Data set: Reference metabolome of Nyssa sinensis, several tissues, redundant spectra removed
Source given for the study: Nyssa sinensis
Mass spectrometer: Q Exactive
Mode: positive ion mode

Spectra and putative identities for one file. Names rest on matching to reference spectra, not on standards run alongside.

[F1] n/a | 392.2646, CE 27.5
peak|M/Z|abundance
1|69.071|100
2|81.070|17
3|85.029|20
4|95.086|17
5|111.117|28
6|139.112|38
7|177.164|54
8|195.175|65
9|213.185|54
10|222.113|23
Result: Ion C19H38NO7+, likely [M+NH4]+ of C19H34O7; structure open. Estimated probability 0.99.
Fragment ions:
  69.071: C5H9+
  81.070: C6H9+
  85.029: C4H5O2+
  95.086: C7H11+
  111.117: C8H15+
  139.112: C9H15O+
  177.164: C13H21+
  195.175: C13H23O+
  213.185: C13H25O2+

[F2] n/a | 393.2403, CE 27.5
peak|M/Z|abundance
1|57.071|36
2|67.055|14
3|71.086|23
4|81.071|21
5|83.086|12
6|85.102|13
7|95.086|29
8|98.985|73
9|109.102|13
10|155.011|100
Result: Ion formula C19H38O6P+; adduct and structure open. Likely class: Glycerophospholipids. Estimated probability 1.00.
Fragment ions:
  57.071: C4H9+
  67.055: C5H7+
  71.086: C5H11+
  81.071: C6H9+
  83.086: C6H11+
  85.102: C6H13+
  95.086: C7H11+
  98.985: H4O4P+
  109.102: C8H13+
  155.011: C3H8O5P+
Structure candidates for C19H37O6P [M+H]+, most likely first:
  CPA(16:0/0:0), CCCCCCCCCCCCCCCC(=O)OCC1COP(=O)(O)O1 30%
  not listed 70%

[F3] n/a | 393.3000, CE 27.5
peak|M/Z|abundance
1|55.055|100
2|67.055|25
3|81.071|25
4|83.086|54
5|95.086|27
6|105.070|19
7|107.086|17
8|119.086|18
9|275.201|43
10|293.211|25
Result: Ion formula C24H41O4+; adduct and structure open. Estimated probability 1.00.
Fragment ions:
  55.055: C4H7+
  67.055: C5H7+
  81.071: C6H9+
  83.086: C6H11+
  95.086: C7H11+
  105.070: C8H9+
  107.086: C8H11+
  119.086: C9H11+
  275.201: C18H27O2+
  293.211: C18H29O3+

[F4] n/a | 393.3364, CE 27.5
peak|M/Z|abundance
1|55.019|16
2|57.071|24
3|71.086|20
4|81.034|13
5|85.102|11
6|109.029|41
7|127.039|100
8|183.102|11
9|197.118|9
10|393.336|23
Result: Ion formula C25H45O3+; adduct and structure open. Estimated probability 0.99.
Fragment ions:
  55.019: C3H3O+
  57.071: C4H9+
  71.086: C5H11+
  81.034: C5H5O+
  85.102: C6H13+
  109.029: C6H5O2+
  127.039: C6H7O3+
  183.102: C10H15O3+
  197.118: C11H17O3+
  393.336: precursor

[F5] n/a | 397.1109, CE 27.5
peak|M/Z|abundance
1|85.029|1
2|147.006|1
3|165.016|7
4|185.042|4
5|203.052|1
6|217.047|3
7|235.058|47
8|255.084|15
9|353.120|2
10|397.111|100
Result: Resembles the [M+Na]+ spectrum of Secologanoside 7-methyl ester (C=CC1C(OC2OC(CO)C(O)C(O)C2O)OC=C(C(=O)O)C1CC(=O)O, m/z 413.1054); the precursor differs by -O. Ion C16H22NaO10+, neutral C16H22O10. Reads as one oxygen fewer (a deoxy form). The link is tentative.
Fragment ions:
  165.016: C6H6NaO4+
  185.042: C6H10NaO5+
  217.047: C10H10NaO4+
  235.058: C10H12NaO5+
  255.084: C10H16NaO6+
  397.111: precursor

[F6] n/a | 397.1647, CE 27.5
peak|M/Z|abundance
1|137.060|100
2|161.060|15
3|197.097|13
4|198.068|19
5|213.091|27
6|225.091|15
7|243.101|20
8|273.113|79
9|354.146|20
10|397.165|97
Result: Ion formula C23H25O6+; adduct and structure open. Estimated probability 0.98.
Fragment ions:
  137.060: C8H9O2+
  161.060: C10H9O2+
  197.097: C14H13O+
  198.068: C13H10O2+•
  213.091: C14H13O2+
  225.091: C15H13O2+
  243.101: C15H15O3+
  273.113: C16H17O4+
  354.146: C21H22O5+•
  397.165: precursor

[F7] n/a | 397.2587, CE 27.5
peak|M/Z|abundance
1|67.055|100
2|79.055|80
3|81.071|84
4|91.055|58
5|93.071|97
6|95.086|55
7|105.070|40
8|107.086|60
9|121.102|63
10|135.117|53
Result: Ion formula C22H37O6+; adduct and structure open. Estimated probability 0.97.
Fragment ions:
  67.055: C5H7+
  79.055: C6H7+
  81.071: C6H9+
  91.055: C7H7+
  93.071: C7H9+
  95.086: C7H11+
  105.070: C8H9+
  107.086: C8H11+
  121.102: C9H13+
  135.117: C10H15+

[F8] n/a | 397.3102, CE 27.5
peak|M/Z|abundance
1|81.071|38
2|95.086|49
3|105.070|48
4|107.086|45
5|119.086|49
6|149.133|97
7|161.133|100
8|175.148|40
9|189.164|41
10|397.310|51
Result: Ion formula C27H41O2+; adduct and structure open. Estimated probability 1.00.
Fragment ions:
  81.071: C6H9+
  95.086: C7H11+
  105.070: C8H9+
  107.086: C8H11+
  119.086: C9H11+
  149.133: C11H17+
  161.133: C12H17+
  175.148: C13H19+
  189.164: C14H21+
  397.310: precursor

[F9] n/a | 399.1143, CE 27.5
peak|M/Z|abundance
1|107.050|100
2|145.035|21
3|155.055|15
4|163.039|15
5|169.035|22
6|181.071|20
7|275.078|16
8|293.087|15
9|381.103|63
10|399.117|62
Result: No confident match or formula.

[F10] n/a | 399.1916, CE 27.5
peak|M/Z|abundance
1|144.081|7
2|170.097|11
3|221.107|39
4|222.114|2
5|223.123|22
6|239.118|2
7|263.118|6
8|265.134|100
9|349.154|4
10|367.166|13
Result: Ion formula probably C22H27N2O5+. Estimated probability 0.77.
Fragment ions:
  144.081: C10H10N+
  170.097: C12H12N+
  221.107: C15H13N2+
  223.123: C15H15N2+
  263.118: C17H15N2O+
  265.134: C17H17N2O+
  367.166: C21H23N2O4+ (loss of CH4O)

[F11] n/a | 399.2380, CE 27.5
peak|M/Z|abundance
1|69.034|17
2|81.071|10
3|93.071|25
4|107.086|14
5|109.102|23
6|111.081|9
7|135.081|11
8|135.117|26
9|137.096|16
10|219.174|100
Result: Ion C21H35O7+, likely [M+H]+ of C21H34O7; structure open. Estimated probability 0.99.
Fragment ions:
  69.034: C4H5O+
  81.071: C6H9+
  93.071: C7H9+
  107.086: C8H11+
  109.102: C8H13+
  111.081: C7H11O+
  135.081: C9H11O+
  135.117: C10H15+
  137.096: C9H13O+
  219.174: C15H23O+

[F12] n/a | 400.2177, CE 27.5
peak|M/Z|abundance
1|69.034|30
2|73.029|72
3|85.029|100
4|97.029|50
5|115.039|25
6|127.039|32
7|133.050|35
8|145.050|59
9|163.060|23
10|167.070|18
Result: Ion C16H34NO10+, likely [M+NH4]+ of C16H30O10; structure open. Likely class: Fatty Acyls. Estimated probability 0.96.
Fragment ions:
  69.034: C4H5O+
  73.029: C3H5O2+
  85.029: C4H5O2+
  97.029: C5H5O2+
  115.039: C5H7O3+
  127.039: C6H7O3+
  133.050: C5H9O4+
  145.050: C6H9O4+
  163.060: C6H11O5+
  167.070: C9H11O3+
Structure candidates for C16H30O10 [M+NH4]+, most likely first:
  CC(C)CCOC1OC(COC2OCC(O)C(O)C2O)C(O)C(O)C1O 10%
  CCCCCOC1OC(COC2OCC(O)C(O)C2O)C(O)C(O)C1O (in silico) 8%
  not listed 82%

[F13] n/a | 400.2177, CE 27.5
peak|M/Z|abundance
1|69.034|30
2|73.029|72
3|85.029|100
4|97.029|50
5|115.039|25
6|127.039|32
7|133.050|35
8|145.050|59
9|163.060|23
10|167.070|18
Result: Ion C16H34NO10+, likely [M+NH4]+ of C16H30O10; structure open. Estimated probability 0.96.
Fragment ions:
  69.034: C4H5O+
  73.029: C3H5O2+
  85.029: C4H5O2+
  97.029: C5H5O2+
  115.039: C5H7O3+
  127.039: C6H7O3+
  133.050: C5H9O4+
  145.050: C6H9O4+
  163.060: C6H11O5+
  167.070: C9H11O3+
Structure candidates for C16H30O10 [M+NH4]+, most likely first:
  CC(C)CCOC1OC(COC2OCC(O)C(O)C2O)C(O)C(O)C1O 10%
  CCCCCOC1OC(COC2OCC(O)C(O)C2O)C(O)C(O)C1O (in silico) 8%
  not listed 82%

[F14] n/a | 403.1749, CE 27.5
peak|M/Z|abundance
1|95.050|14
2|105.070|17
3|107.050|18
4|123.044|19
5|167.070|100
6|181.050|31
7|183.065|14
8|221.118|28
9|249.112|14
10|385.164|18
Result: Ion C22H27O7+, likely [M+H]+ of C22H26O7; structure open. Estimated probability 0.81.
Fragment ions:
  95.050: C6H7O+
  105.070: C8H9+
  107.050: C7H7O+
  123.044: C7H7O2+
  167.070: C9H11O3+
  181.050: C9H9O4+
  183.065: C9H11O4+
  221.118: C13H17O3+
  249.112: C14H17O4+
  385.164: C22H25O6+ (loss of H2O)

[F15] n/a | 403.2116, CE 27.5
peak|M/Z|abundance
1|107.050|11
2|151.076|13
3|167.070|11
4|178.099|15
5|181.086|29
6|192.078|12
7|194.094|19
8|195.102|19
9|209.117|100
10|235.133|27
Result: Ion C23H31O6+, likely [M+H]+ of C23H30O6; structure open. Estimated probability 0.82.
Fragment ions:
  107.050: C7H7O+
  151.076: C9H11O2+
  167.070: C9H11O3+
  178.099: C11H14O2+•
  181.086: C10H13O3+
  192.078: C11H12O3+•
  194.094: C11H14O3+•
  195.102: C11H15O3+
  209.117: C12H17O3+
  235.133: C14H19O3+
Structure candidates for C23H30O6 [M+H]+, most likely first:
  C=CCOc1c(OC)cc(C(C)Cc2cc(OC)c(OC)c(OC)c2)cc1OC 12%
  C=CCc1cc(OC)c(OC(C)Cc2cc(OC)c(OC)c(OC)c2)c(OC)c1 11%
  not listed 77%

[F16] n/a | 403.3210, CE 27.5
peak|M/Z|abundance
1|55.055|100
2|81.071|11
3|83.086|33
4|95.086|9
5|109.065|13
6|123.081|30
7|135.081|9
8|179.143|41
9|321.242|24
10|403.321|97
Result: Ion formula C26H43O3+; adduct and structure open. Estimated probability 0.96.
Fragment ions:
  55.055: C4H7+
  81.071: C6H9+
  83.086: C6H11+
  95.086: C7H11+
  109.065: C7H9O+
  123.081: C8H11O+
  135.081: C9H11O+
  179.143: C12H19O+
  321.242: C20H33O3+ (loss of C6H10)
  403.321: precursor

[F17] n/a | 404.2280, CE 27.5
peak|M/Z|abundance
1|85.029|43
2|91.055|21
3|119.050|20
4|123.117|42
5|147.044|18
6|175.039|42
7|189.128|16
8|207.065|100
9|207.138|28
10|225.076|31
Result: Ion C19H34NO8+, likely [M+NH4]+ of C19H30O8; structure open. Estimated probability 0.97.
Fragment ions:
  85.029: C4H5O2+
  91.055: C7H7+
  119.050: C8H7O+
  123.117: C9H15+
  147.044: C9H7O2+
  175.039: C10H7O3+
  189.128: C13H17O+
  207.065: C11H11O4+
  207.138: C13H19O2+
Structure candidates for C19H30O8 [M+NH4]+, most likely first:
  CC(=O)C=C(O)C1=C(C)CC(OC2OC(CO)C(O)C(O)C2O)CC1(C)C 20%
  not listed 80%

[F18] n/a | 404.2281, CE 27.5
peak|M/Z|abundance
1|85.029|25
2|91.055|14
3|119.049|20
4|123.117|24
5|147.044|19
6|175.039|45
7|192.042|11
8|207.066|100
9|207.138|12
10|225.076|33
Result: Ion C19H34NO8+, likely [M+NH4]+ of C19H30O8; structure open. Estimated probability 0.98.
Fragment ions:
  85.029: C4H5O2+
  91.055: C7H7+
  119.049: C8H7O+
  123.117: C9H15+
  147.044: C9H7O2+
  175.039: C10H7O3+
  192.042: C10H8O4+•
  207.066: C11H11O4+
  207.138: C13H19O2+
Structure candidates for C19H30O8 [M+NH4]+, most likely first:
  CC(=O)C=C(O)C1=C(C)CC(OC2OC(CO)C(O)C(O)C2O)CC1(C)C 20%
  not listed 80%

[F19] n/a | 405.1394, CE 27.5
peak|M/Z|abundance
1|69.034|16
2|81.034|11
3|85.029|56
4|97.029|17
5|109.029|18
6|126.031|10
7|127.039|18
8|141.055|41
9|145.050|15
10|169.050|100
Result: Ion C17H25O11+, likely [M+H]+ of C17H24O11; structure open. Estimated probability 0.84.
Fragment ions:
  69.034: C4H5O+
  81.034: C5H5O+
  85.029: C4H5O2+
  97.029: C5H5O2+
  109.029: C6H5O2+
  126.031: C6H6O3+•
  127.039: C6H7O3+
  141.055: C7H9O3+
  145.050: C6H9O4+
  169.050: C8H9O4+

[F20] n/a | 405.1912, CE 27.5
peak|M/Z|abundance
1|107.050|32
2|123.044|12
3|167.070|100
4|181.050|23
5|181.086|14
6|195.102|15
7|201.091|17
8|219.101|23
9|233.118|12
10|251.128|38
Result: [M+H]+ of Fragransin B2 (C22H28O7); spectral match. COc1cc(C2OC(c3cc(OC)c(O)c(OC)c3)C(C)C2C)cc(OC)c1O.
Fragment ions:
  107.050: C7H7O+
  123.044: C7H7O2+
  167.070: C9H11O3+
  181.050: C9H9O4+
  181.086: C10H13O3+
  195.102: C11H15O3+
  201.091: C13H13O2+
  219.101: C13H15O3+
  233.118: C14H17O3+
  251.128: C14H19O4+

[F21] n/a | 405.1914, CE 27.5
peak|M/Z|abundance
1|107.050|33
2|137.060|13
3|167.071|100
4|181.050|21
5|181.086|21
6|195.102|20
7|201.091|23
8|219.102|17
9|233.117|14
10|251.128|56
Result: [M+H]+, C22H28O7, COc1cc(C2OC(c3cc(OC)c(O)c(OC)c3)C(C)C2C)cc(OC)c1O, Fragransin B2 [level 2] Isomers are not excluded.
Fragment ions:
  107.050: C7H7O+
  137.060: C8H9O2+
  167.071: C9H11O3+
  181.050: C9H9O4+
  181.086: C10H13O3+
  195.102: C11H15O3+
  201.091: C13H13O2+
  219.102: C13H15O3+
  233.117: C14H17O3+
  251.128: C14H19O4+

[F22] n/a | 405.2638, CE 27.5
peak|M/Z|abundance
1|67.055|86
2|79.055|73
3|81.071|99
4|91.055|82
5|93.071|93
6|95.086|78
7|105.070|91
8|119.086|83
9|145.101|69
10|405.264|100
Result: Ion formula C24H37O5+; adduct and structure open. Estimated probability 0.99.
Fragment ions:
  67.055: C5H7+
  79.055: C6H7+
  81.071: C6H9+
  91.055: C7H7+
  93.071: C7H9+
  95.086: C7H11+
  105.070: C8H9+
  119.086: C9H11+
  145.101: C11H13+
  405.264: precursor

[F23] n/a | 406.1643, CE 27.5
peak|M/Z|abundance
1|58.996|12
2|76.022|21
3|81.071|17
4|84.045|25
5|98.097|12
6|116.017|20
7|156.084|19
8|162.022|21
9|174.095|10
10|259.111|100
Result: Ion C16H28N3O7S+, likely [M+H]+ of C16H27N3O7S; structure open. Estimated probability 0.93.
Fragment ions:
  58.996: C2H3S+
  76.022: C2H6NS+
  81.071: C6H9+
  84.045: C4H6NO+
  98.097: C6H12N+
  116.017: C4H6NOS+
  156.084: C8H14NS+
  162.022: C5H8NO3S+
  174.095: C8H16NOS+
  259.111: C11H19N2O3S+
Structure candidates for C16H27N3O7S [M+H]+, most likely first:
  CCCC(CC=O)SCC(NC(=O)CCC(N)C(=O)O)C(=O)NCC(=O)O 30%
  not listed 70%

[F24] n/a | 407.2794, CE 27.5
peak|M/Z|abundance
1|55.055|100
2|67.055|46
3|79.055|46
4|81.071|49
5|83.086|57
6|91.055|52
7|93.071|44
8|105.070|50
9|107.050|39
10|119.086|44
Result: Ion C24H39O5+, likely [M+H]+ of C24H38O5; structure open. Estimated probability 0.91.
Fragment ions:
  55.055: C4H7+
  67.055: C5H7+
  79.055: C6H7+
  81.071: C6H9+
  83.086: C6H11+
  91.055: C7H7+
  93.071: C7H9+
  105.070: C8H9+
  107.050: C7H7O+
  119.086: C9H11+
Structure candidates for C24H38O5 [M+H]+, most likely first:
  Peroxyacarnoate A, C=CCCCCCCCC=CC#CCCCC1(OC)CCC(CC(=O)OC)OO1 5%
  COC1OC(OC)C2=C1C1CC1C(C)CC(OC(C)=O)C2C(C)CCC=C(C)C 4%
  C=CCCC=CC=CCCCCCCC1CCC(C2CCC(CC(=O)O)OO2)O1 3%
  6,7-Diacetoxy-8,14-labdadiene-13-ol, C=CC(C)(O)CCC1=C(C)C(OC(C)=O)C(OC(C)=O)C2C(C)(C)CCCC12C 3%
  not listed 85%

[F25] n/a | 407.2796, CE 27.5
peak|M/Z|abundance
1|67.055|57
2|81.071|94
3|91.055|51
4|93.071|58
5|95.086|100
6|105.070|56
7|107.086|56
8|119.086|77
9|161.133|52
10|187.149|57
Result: Ion formula C24H39O5+; adduct and structure open. Estimated probability 1.00.
Fragment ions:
  67.055: C5H7+
  81.071: C6H9+
  91.055: C7H7+
  93.071: C7H9+
  95.086: C7H11+
  105.070: C8H9+
  107.086: C8H11+
  119.086: C9H11+
  161.133: C12H17+
  187.149: C14H19+

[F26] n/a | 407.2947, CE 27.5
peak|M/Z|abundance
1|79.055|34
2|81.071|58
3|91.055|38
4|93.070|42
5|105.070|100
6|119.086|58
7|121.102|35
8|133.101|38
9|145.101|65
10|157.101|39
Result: Ion formula probably C28H39O2+. Estimated probability 0.77.
Fragment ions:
  79.055: C6H7+
  81.071: C6H9+
  91.055: C7H7+
  93.070: C7H9+
  105.070: C8H9+
  119.086: C9H11+
  121.102: C9H13+
  133.101: C10H13+
  145.101: C11H13+
  157.101: C12H13+

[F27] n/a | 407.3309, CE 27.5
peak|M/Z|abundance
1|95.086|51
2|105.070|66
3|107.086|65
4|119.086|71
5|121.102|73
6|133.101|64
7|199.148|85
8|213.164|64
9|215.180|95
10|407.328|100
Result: Unknown.

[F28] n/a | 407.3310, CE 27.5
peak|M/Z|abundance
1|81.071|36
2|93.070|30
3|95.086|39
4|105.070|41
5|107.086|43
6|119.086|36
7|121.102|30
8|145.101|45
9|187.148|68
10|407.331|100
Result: Ion formula C29H43O+; adduct and structure open. Estimated probability 0.95.
Fragment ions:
  81.071: C6H9+
  93.070: C7H9+
  95.086: C7H11+
  105.070: C8H9+
  107.086: C8H11+
  119.086: C9H11+
  121.102: C9H13+
  145.101: C11H13+
  187.148: C14H19+
  407.331: precursor

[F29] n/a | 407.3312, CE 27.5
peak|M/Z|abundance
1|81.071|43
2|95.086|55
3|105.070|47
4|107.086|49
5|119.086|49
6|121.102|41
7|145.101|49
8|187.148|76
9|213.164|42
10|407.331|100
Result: Ion formula C29H43O+; adduct and structure open. Estimated probability 0.97.
Fragment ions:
  81.071: C6H9+
  95.086: C7H11+
  105.070: C8H9+
  107.086: C8H11+
  119.086: C9H11+
  121.102: C9H13+
  145.101: C11H13+
  187.148: C14H19+
  213.164: C16H21+
  407.331: precursor

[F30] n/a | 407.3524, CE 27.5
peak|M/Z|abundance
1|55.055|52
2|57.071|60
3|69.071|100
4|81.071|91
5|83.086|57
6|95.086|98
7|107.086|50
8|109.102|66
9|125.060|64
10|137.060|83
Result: Ion formula C26H47O3+; adduct and structure open. Estimated probability 1.00.
Fragment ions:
  55.055: C4H7+
  57.071: C4H9+
  69.071: C5H9+
  81.071: C6H9+
  83.086: C6H11+
  95.086: C7H11+
  107.086: C8H11+
  109.102: C8H13+
  125.060: C7H9O2+
  137.060: C8H9O2+

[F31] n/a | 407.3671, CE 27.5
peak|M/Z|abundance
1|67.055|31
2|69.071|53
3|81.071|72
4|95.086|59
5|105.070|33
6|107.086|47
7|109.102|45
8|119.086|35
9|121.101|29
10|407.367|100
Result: Ion formula C30H47+; adduct and structure open. Estimated probability 0.97.
Fragment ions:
  67.055: C5H7+
  69.071: C5H9+
  81.071: C6H9+
  95.086: C7H11+
  105.070: C8H9+
  107.086: C8H11+
  109.102: C8H13+
  119.086: C9H11+
  121.101: C9H13+
  407.367: precursor

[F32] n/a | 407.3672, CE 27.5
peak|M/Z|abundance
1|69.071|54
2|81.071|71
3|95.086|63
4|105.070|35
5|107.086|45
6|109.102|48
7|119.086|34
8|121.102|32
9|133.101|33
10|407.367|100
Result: Ion formula C30H47+; adduct and structure open. Estimated probability 0.97.
Fragment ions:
  69.071: C5H9+
  81.071: C6H9+
  95.086: C7H11+
  105.070: C8H9+
  107.086: C8H11+
  109.102: C8H13+
  119.086: C9H11+
  121.102: C9H13+
  133.101: C10H13+
  407.367: precursor

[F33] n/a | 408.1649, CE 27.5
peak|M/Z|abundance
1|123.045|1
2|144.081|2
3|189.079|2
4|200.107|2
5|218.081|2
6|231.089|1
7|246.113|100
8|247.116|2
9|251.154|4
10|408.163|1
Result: Ion C20H26NO8+, likely [M+H]+ of C20H25NO8; structure open. Estimated probability 0.97.
Fragment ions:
  246.113: C14H16NO3+
  408.163: precursor

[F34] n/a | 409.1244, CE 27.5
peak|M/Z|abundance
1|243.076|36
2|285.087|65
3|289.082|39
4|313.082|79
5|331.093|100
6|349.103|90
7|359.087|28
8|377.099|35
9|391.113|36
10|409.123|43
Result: Level 4: C18H20N2O9 | [M+H]+.
Fragment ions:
  243.076: C13H11N2O3+
  285.087: C15H13N2O4+
  289.082: C14H13N2O5+
  313.082: C16H13N2O5+ (loss of C2H8O4)
  331.093: C16H15N2O6+ (loss of C2H6O3)
  349.103: C16H17N2O7+ (loss of C2H4O2)
  359.087: C17H15N2O7+ (loss of CH6O2)
  377.099: C17H17N2O8+ (loss of CH4O)
  391.113: C18H19N2O8+ (loss of H2O)
  409.123: precursor

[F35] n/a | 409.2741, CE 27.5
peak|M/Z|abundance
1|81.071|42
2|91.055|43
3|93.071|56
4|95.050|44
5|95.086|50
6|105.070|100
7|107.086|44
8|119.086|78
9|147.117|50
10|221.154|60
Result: Ion C27H37O3+, likely [M+H]+ of C27H36O3; structure open. Estimated probability 0.80.
Fragment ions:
  81.071: C6H9+
  91.055: C7H7+
  93.071: C7H9+
  95.050: C6H7O+
  95.086: C7H11+
  105.070: C8H9+
  107.086: C8H11+
  119.086: C9H11+
  147.117: C11H15+
  221.154: C14H21O2+
Structure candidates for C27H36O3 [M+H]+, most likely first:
  Apo-10'-violaxanthal, CC(C=CC=O)=CC=CC=C(C)C=CC=C(C)C=CC12OC1(C)CC(O)CC2(C)C 23%
  CC(C=CC=O)=CC=CC=C(C)C=CC=C(C)C1C=C2C(C)(C)CC(O)CC2(C)O1 (in silico) 5%
  CC(=O)CCCC(C)(C)C(=O)C=CC(C)=CC=CC(C)=CC=CC=C(C)C=CC=O 3%
  not listed 69%

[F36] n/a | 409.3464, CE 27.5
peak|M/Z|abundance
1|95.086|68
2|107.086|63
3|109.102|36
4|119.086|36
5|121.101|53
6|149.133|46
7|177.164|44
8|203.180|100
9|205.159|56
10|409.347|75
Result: Level 3: related to the [M+H-H2O]+ ion of Katonic acid methyl ester, COC(=O)C1(C)CCC2(C)CCC3(C)C(=CCC4C5(C)CCC(O)C(C)(C)C5CCC43C)C2C1, with -C2H4O (-44.0262 Da). Ion formula C29H45O+. The link is tentative.
Fragment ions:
  95.086: C7H11+
  107.086: C8H11+
  109.102: C8H13+
  119.086: C9H11+
  121.101: C9H13+
  149.133: C11H17+
  177.164: C13H21+
  203.180: C15H23+
  205.159: C14H21O+
  409.347: precursor

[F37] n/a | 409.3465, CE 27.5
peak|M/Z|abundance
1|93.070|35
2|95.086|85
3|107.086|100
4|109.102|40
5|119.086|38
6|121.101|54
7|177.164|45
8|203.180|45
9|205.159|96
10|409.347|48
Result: Level 3: related to the [M+H-H2O]+ ion of Dipterocarpol, CC(C)=CCCC(C)(O)C1CCC2(C)C1CCC1C3(C)CCC(=O)C(C)(C)C3CCC12C, with -CH4 (-16.0313 Da). Ion formula C29H45O+. The scaffold is a hypothesis.
Fragment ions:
  93.070: C7H9+
  95.086: C7H11+
  107.086: C8H11+
  109.102: C8H13+
  119.086: C9H11+
  121.101: C9H13+
  177.164: C13H21+
  203.180: C15H23+
  205.159: C14H21O+
  409.347: precursor

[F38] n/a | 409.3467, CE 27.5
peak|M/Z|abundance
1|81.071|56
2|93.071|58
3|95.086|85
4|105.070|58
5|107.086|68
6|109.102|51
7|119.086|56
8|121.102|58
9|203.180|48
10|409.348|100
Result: Ion formula C29H45O+; adduct and structure open. Estimated probability 1.00.
Fragment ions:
  81.071: C6H9+
  93.071: C7H9+
  95.086: C7H11+
  105.070: C8H9+
  107.086: C8H11+
  109.102: C8H13+
  119.086: C9H11+
  121.102: C9H13+
  203.180: C15H23+
  409.348: precursor
